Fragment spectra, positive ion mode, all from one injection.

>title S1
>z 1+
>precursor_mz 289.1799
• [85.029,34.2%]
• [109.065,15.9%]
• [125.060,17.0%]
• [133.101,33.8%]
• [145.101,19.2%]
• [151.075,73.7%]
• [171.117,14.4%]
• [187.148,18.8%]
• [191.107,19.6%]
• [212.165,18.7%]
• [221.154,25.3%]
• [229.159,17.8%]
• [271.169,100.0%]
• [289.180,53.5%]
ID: Composition C18H25O3+; not identified further. (p = 1.00). Retention 503 s.
Peaks:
85.029 = C4H5O2+
109.065 = C7H9O+
125.060 = C7H9O2+
133.101 = C10H13+
145.101 = C11H13+
151.075 = C9H11O2+
171.117 = C13H15+
187.148 = C14H19+
191.107 = C12H15O2+ (C6H10O lost)
221.154 = C14H21O2+ (C4H4O lost)
229.159 = C16H21O+ (C2H4O2 lost)
271.169 = C18H23O2+ (H2O lost)
289.180 = precursor

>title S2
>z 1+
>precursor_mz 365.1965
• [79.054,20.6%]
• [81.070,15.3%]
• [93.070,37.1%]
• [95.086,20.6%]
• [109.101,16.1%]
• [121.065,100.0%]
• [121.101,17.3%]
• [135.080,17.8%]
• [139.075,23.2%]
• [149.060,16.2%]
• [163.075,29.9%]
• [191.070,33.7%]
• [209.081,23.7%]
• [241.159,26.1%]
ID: Ion C20H29O6+, likely [M+H]+ of C20H28O6; structure open. (p = 0.83). Retention 504 s.
Peaks:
79.054 = C6H7+
81.070 = C6H9+
93.070 = C7H9+
95.086 = C7H11+
109.101 = C8H13+
121.065 = C8H9O+
121.101 = C9H13+
135.080 = C9H11O+
139.075 = C8H11O2+
149.060 = C9H9O2+
163.075 = C10H11O2+
191.070 = C11H11O3+
209.081 = C11H13O4+
241.159 = C17H21O+

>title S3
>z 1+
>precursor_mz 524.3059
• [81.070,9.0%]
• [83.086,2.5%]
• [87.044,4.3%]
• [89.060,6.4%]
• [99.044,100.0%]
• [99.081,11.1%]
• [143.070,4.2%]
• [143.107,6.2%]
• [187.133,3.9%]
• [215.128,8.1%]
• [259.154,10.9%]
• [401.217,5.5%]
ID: Ion C24H46NO11+, likely [M+NH4]+ of C24H42O11; structure open. (p = 0.94). Retention 500 s.
Peaks:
81.070 = C6H9+
87.044 = C4H7O2+
89.060 = C4H9O2+
99.044 = C5H7O2+
99.081 = C6H11O+
143.070 = C7H11O3+
143.107 = C8H15O2+
215.128 = C11H19O4+
259.154 = C13H23O5+

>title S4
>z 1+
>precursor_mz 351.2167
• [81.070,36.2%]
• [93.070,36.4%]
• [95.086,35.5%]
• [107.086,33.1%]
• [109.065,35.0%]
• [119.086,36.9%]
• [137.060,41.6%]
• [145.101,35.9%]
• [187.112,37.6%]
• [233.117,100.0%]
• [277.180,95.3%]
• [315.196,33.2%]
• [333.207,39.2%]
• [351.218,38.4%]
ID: Composition C20H31O5+; not identified further. (p = 1.00). Retention 499 s.
Peaks:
81.070 = C6H9+
93.070 = C7H9+
95.086 = C7H11+
107.086 = C8H11+
109.065 = C7H9O+
119.086 = C9H11+
137.060 = C8H9O2+
145.101 = C11H13+
187.112 = C13H15O+
233.117 = C14H17O3+
277.180 = C17H25O3+ (C3H6O2 lost)
315.196 = C20H27O3+ (2 H2O lost)
351.218 = precursor

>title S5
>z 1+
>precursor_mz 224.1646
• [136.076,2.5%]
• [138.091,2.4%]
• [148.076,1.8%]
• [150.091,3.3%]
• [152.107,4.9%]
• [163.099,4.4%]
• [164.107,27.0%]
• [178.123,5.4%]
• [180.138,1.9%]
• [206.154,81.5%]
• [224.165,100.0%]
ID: Ion C13H22NO2+, likely [M+H]+ of C13H21NO2; structure open. (p = 0.86). Retention 499 s.
Peaks:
150.091 = C9H12NO+ (C4H10O lost)
152.107 = C9H14NO+ (C4H8O lost)
164.107 = C10H14NO+ (C3H8O lost)
178.123 = C11H16NO+ (C2H6O lost)
206.154 = C13H20NO+ (H2O lost)
224.165 = precursor

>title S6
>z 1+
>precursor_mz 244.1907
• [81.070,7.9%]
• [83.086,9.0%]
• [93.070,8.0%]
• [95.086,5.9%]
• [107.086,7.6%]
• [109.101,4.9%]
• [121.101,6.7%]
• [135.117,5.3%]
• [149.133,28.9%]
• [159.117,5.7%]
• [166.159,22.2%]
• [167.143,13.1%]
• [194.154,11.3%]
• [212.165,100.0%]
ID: Ion C13H26NO3+, likely [M+H]+ of C13H25NO3; structure open. Class: Fatty Acyls. (p = 1.00). Retention 503 s.
Peaks:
81.070 = C6H9+
83.086 = C6H11+
93.070 = C7H9+
95.086 = C7H11+
107.086 = C8H11+
109.101 = C8H13+
121.101 = C9H13+
135.117 = C10H15+
149.133 = C11H17+ (C2H9NO3 lost)
159.117 = C12H15+ (CH11NO3 lost)
166.159 = C11H20N+ (C2H6O3 lost)
167.143 = C11H19O+ (C2H7NO2 lost)
194.154 = C12H20NO+ (CH6O2 lost)
212.165 = C12H22NO2+ (CH4O lost)

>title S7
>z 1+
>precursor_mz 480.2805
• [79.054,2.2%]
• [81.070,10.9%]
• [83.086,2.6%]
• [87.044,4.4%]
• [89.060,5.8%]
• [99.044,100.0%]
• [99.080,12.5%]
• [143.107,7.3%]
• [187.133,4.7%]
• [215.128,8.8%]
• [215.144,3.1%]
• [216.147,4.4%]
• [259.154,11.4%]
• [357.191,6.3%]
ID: Ion C22H42NO10+, likely [M+NH4]+ of C22H38O10; structure open. (p = 0.98). Retention 498 s.
Peaks:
81.070 = C6H9+
87.044 = C4H7O2+
89.060 = C4H9O2+
99.044 = C5H7O2+
99.080 = C6H11O+
143.107 = C8H15O2+
187.133 = C10H19O3+
215.128 = C11H19O4+
259.154 = C13H23O5+

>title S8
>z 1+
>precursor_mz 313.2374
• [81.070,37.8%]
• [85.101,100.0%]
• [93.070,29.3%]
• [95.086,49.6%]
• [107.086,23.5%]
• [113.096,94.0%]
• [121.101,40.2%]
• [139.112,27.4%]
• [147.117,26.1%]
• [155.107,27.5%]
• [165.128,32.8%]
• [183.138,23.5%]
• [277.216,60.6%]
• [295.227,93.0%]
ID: Composition C18H33O4+; not identified further. (p = 0.99). Retention 500 s.
Ranked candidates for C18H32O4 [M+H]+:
10,12-dioxooctadecanoic acid, CCCCCCC(=O)CC(=O)CCCCCCCCC(=O)O (0.13)
something else (0.87)
Peaks:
81.070 = C6H9+
85.101 = C6H13+
93.070 = C7H9+
95.086 = C7H11+
107.086 = C8H11+
113.096 = C7H13O+
121.101 = C9H13+
139.112 = C9H15O+
147.117 = C11H15+
155.107 = C9H15O2+
165.128 = C11H17O+
183.138 = C11H19O2+
277.216 = C18H29O2+ (2 H2O lost)
295.227 = C18H31O3+ (H2O lost)

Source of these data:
Source given for the study: environmental samples
Mass spectrometer: Q Exactive
Study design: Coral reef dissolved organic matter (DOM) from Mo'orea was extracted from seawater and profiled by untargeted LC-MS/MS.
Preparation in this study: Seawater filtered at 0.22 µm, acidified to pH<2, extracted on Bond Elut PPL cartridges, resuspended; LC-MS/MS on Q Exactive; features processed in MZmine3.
Material: seawater DOM (PPL extract)
Setting: coral reef, Mo'orea
Method: Q Exactive LC-MS/MS, PPL extract
Title: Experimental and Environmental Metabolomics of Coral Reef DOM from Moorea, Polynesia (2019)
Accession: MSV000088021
